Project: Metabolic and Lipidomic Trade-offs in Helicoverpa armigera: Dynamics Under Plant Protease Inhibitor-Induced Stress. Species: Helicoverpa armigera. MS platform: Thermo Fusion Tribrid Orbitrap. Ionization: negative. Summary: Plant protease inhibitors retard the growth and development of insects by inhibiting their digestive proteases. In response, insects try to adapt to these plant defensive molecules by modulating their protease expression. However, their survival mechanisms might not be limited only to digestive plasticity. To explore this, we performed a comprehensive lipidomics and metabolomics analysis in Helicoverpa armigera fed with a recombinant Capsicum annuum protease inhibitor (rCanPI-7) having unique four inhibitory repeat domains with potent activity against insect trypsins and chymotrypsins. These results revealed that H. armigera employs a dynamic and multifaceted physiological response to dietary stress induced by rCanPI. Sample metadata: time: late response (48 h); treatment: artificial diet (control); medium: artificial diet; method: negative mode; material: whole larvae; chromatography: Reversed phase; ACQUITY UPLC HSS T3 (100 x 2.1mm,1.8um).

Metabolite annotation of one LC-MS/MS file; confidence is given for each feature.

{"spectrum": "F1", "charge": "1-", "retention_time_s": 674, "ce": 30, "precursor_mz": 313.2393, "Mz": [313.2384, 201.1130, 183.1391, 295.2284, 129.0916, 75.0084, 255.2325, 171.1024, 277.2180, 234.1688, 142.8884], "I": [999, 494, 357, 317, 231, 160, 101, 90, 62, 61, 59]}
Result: The ion is C18H33O4-. Likely class: Fatty Acyls. Possibly formed in the source. Confidence 1.00.
Peaks:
75.0084 C2H3O3-
129.0916 C7H13O2-
171.1024 C9H15O3-
183.1391 C11H19O2-
201.1130 C10H17O4-
255.2325 C16H31O2-
277.2180 C18H29O2-
295.2284 C18H31O3-
313.2384 precursor

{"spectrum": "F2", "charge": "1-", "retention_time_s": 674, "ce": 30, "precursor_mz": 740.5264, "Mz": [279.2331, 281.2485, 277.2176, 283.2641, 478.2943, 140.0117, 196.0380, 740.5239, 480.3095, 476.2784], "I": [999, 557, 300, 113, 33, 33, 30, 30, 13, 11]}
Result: phosphatidylethanolamine; PE 18:1_18:2; C41H76NO8P; [M-H]-.
Peaks:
277.2176 C18H29O2-
279.2331 C18H31O2-
281.2485 C18H33O2-
283.2641 C18H35O2-
740.5239 precursor

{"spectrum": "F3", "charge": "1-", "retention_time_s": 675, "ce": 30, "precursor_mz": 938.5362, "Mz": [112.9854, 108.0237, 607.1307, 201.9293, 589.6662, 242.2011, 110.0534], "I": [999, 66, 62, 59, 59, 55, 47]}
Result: Not annotated.

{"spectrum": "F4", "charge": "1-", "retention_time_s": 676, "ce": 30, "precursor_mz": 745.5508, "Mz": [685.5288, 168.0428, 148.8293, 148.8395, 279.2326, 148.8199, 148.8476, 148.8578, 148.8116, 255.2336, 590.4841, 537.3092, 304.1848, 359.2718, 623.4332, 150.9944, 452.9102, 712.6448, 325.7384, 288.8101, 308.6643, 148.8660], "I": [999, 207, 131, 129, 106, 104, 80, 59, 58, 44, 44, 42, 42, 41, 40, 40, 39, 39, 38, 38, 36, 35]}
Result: Level 3: SM 34:2;O2 | C39H77N2O6P | [M+HCOO]-.
Peaks:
168.0428 C4H11NO4P-
255.2336 C16H31O2-
279.2326 C18H31O2-
685.5288 C38H74N2O6P-

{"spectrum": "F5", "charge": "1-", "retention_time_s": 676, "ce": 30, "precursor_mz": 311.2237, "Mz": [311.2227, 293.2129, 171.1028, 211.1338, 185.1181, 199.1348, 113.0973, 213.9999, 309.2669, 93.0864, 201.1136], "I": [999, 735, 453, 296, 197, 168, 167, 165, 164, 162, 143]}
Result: The ion is C18H31O4-. Possibly formed in the source. Confidence 1.00.
Peaks:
113.0973 C7H13O-
171.1028 C9H15O3-
185.1181 C10H17O3-
199.1348 C11H19O3-
201.1136 C10H17O4-
211.1338 C12H19O3-
293.2129 C18H29O3-
311.2227 precursor
